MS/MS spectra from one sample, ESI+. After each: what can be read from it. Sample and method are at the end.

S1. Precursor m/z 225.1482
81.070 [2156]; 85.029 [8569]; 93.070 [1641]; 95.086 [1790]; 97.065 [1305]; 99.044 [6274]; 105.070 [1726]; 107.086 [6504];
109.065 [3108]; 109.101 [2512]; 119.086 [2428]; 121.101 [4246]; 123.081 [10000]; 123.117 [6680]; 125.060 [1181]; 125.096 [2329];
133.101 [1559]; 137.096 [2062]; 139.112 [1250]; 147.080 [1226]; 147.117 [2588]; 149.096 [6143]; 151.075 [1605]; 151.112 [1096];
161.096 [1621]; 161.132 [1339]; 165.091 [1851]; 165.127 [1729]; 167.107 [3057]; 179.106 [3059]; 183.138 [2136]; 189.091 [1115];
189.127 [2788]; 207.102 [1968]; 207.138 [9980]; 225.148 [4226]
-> C13H21O3+; most likely C13H20O3 as [M+H]+. No structure assigned. Confidence 0.83. Retention time: 323 s.

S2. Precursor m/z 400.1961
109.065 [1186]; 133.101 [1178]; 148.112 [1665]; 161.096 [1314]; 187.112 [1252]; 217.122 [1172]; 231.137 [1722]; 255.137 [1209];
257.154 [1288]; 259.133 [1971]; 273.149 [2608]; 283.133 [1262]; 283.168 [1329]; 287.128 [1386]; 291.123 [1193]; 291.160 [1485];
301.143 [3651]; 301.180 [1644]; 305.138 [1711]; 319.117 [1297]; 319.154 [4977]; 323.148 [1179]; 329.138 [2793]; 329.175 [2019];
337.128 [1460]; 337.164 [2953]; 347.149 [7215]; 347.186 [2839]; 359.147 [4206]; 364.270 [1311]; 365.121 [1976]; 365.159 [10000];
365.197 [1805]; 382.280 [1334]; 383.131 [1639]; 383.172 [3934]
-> C19H30NO8+; most likely C19H26O8 as [M+NH4]+. No structure assigned. Confidence 0.93. Retention time: 326 s.

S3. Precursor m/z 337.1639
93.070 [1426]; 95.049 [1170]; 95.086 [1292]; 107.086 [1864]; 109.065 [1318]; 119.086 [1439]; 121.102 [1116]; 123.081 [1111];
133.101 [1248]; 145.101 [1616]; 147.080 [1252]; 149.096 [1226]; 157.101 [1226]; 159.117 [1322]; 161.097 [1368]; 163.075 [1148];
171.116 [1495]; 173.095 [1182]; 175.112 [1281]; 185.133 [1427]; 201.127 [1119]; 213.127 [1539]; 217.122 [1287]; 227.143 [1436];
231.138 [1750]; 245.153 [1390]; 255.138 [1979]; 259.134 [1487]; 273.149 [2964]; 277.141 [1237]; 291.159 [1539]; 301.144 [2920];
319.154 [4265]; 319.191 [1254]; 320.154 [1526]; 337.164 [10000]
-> Composition C18H25O6+; not identified further. Confidence 1.00. Retention time: 340 s.

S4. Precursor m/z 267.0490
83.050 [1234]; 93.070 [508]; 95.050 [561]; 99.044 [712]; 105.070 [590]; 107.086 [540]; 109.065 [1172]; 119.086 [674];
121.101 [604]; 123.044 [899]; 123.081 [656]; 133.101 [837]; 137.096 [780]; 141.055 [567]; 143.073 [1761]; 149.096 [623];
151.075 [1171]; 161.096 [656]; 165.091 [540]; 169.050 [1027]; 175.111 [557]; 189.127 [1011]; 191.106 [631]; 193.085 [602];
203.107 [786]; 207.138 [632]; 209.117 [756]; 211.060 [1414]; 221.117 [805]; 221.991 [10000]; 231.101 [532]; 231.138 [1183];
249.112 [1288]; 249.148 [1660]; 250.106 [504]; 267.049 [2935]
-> C12H16BrN2+; most likely C12H15BrN2 as [M+H]+. No structure assigned. Class: Indoles and derivatives. Confidence 0.93. Retention time: 314 s.

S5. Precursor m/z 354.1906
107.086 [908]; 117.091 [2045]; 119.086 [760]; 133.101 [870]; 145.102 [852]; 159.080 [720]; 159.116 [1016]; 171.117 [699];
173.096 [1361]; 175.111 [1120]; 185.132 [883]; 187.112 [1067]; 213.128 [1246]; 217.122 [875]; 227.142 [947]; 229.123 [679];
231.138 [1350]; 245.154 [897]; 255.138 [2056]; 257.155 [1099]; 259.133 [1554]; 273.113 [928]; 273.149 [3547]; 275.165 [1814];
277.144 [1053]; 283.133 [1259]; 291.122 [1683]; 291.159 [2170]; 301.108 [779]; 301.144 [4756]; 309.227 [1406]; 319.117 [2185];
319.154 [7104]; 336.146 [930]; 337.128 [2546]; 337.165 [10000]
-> C18H28NO6+; most likely C18H24O6 as [M+NH4]+. No structure assigned. Confidence 0.97. Retention time: 319 s.

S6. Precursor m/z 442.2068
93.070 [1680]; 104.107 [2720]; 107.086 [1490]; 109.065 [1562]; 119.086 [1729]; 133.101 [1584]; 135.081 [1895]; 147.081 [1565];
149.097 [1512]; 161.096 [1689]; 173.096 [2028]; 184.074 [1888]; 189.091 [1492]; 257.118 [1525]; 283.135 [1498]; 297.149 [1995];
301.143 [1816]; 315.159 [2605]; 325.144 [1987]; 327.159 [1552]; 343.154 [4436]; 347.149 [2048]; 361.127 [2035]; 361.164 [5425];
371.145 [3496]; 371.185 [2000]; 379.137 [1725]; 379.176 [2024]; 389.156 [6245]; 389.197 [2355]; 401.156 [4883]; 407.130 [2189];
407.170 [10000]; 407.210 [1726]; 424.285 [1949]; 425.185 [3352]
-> Composition C21H32NO9+; not identified further. Confidence 0.99. Retention time: 328 s.

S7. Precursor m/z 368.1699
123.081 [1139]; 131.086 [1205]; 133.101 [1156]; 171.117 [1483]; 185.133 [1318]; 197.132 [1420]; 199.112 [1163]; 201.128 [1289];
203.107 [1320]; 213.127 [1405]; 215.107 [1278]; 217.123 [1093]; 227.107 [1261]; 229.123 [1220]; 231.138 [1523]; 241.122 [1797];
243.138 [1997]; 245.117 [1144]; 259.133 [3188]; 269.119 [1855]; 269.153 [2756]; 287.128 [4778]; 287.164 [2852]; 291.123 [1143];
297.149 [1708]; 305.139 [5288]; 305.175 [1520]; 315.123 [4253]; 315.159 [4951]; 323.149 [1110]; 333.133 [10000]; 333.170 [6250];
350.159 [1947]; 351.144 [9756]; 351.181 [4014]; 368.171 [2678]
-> C18H26NO7+; most likely C18H22O7 as [M+NH4]+. No structure assigned. Confidence 0.97. Retention time: 318 s.

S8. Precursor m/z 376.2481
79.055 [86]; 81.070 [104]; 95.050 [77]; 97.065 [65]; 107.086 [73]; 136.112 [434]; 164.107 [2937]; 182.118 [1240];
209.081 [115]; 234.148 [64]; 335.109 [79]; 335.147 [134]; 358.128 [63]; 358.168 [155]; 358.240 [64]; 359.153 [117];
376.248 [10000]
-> Composition C22H34NO4+; not identified further. Confidence 0.99. Retention time: 314 s.

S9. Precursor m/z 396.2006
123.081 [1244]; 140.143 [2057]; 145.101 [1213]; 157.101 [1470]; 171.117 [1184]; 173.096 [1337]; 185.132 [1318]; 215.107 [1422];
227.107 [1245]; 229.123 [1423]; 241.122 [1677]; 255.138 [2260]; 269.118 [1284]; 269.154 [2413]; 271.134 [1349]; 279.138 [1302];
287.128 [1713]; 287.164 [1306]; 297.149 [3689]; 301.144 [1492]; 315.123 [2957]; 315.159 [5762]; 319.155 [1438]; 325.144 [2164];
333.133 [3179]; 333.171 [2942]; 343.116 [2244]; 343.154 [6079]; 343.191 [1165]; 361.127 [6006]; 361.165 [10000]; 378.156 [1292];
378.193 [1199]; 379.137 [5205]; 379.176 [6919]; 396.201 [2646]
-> Composition C20H30NO7+; not identified further. Confidence 1.00. Retention time: 320 s.

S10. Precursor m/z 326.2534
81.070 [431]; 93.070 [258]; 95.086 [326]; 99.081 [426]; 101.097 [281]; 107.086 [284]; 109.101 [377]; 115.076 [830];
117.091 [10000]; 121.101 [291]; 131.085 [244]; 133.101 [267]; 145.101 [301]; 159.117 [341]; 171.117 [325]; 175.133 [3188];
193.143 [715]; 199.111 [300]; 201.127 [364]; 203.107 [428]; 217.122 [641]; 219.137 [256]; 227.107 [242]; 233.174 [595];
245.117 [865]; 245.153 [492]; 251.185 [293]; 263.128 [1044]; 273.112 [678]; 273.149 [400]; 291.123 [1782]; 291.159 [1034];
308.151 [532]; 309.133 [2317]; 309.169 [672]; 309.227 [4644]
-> C15H36NO6+; most likely C15H32O6 as [M+NH4]+. No structure assigned. Class: Organooxygen compounds. Confidence 0.99. Retention time: 322 s.

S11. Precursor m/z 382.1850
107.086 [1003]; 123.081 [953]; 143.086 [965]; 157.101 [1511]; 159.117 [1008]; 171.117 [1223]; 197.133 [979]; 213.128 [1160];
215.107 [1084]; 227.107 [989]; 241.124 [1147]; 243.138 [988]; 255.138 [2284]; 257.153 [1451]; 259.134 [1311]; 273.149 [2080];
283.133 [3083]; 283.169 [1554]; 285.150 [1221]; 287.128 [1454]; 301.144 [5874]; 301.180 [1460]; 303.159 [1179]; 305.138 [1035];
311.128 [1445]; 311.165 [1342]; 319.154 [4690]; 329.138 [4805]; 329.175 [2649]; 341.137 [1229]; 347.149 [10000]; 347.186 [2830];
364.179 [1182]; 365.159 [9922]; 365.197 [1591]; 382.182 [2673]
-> C19H28NO7+; most likely C19H24O7 as [M+NH4]+. No structure assigned. Confidence 0.97. Retention time: 332 s.

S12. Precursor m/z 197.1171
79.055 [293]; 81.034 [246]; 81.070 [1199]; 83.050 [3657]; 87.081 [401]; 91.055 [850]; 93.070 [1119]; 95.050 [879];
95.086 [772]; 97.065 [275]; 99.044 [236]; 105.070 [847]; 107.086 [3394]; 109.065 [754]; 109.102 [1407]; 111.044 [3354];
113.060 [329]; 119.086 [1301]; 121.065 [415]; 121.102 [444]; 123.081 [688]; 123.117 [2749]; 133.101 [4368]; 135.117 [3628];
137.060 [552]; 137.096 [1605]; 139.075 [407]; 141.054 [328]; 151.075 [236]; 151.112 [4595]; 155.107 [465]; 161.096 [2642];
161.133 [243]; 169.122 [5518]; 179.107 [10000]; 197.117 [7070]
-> Composition C11H17O3+; not identified further. Confidence 0.99. Retention time: 343 s.

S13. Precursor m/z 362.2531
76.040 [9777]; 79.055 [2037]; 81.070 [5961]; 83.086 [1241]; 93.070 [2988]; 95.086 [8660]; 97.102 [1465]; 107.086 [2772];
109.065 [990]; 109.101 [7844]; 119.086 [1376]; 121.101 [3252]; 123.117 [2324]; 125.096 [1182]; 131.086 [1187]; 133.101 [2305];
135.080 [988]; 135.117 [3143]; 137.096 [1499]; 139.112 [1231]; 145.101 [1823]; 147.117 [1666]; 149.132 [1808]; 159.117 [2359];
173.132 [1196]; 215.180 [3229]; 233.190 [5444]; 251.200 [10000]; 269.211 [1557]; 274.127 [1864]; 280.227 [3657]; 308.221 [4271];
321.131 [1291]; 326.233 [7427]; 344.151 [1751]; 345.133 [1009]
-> C18H36NO6+; most likely C18H35NO6 as [M+H]+. No structure assigned. Class: Carboxylic acids and derivatives. Confidence 0.98. Retention time: 324 s.
Ranked candidates for C18H35NO6 [M+H]+: O=C(O)CNC(=O)CCCCCCCC(O)C(O)CCCCCCO (in silico), p=16%; none of these, p=84%

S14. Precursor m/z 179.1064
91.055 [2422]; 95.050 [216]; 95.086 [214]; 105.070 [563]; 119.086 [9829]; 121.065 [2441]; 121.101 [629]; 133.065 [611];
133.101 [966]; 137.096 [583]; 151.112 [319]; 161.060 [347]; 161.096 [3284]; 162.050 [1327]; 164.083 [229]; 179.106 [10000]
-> Composition C11H15O2+; not identified further. Confidence 1.00. Retention time: 333 s.

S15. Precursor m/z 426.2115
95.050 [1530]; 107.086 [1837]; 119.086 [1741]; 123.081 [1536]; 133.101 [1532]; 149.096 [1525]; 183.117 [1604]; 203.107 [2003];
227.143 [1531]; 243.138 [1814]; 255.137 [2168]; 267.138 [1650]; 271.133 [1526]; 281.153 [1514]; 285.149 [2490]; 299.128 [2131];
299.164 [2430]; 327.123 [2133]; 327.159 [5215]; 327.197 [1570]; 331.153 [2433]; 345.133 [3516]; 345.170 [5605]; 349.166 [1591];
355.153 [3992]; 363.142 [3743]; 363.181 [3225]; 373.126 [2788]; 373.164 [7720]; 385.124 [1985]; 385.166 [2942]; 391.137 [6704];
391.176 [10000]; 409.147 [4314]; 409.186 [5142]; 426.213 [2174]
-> C21H32NO8+; most likely C21H28O8 as [M+NH4]+. No structure assigned. Confidence 0.93. Retention time: 333 s.

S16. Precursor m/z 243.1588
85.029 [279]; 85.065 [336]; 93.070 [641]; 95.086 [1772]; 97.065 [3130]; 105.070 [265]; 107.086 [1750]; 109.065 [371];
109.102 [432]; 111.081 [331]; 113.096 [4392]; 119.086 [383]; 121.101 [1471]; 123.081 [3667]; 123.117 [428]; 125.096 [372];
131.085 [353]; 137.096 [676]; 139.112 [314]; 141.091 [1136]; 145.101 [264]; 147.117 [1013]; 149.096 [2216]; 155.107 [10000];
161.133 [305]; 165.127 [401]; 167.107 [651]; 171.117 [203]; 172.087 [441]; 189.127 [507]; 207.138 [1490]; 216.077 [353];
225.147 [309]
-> C13H23O4+; most likely C13H22O4 as [M+H]+. No structure assigned. Confidence 0.94. Retention time: 322 s.

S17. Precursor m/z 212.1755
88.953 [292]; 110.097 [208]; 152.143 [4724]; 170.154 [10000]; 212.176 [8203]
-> C11H22N3O+; most likely C11H21N3O as [M+H]+. No structure assigned. Confidence 0.82. Retention time: 325 s.

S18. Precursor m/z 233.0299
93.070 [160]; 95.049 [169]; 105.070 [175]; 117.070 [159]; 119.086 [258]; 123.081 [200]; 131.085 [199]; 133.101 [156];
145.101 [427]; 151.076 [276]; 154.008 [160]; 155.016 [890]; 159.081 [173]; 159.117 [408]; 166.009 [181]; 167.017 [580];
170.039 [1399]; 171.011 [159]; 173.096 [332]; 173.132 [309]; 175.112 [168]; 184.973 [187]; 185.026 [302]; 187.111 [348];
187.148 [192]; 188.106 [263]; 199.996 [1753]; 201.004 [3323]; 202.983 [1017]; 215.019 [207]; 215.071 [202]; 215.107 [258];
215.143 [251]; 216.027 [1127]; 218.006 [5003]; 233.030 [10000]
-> C9H13O3S2+; most likely C9H12O3S2 as [M+H]+. No structure assigned. Confidence 0.93. Retention time: 336 s.

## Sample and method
Source given for the study: environmental samples
MS platform: Q Exactive
Study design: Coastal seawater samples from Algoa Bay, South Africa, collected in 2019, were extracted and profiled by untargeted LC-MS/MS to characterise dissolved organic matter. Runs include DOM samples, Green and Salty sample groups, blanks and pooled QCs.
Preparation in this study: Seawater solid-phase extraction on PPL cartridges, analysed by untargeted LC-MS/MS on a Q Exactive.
Material: coastal sea water DOM
Extract: PPL solid-phase extraction
Title: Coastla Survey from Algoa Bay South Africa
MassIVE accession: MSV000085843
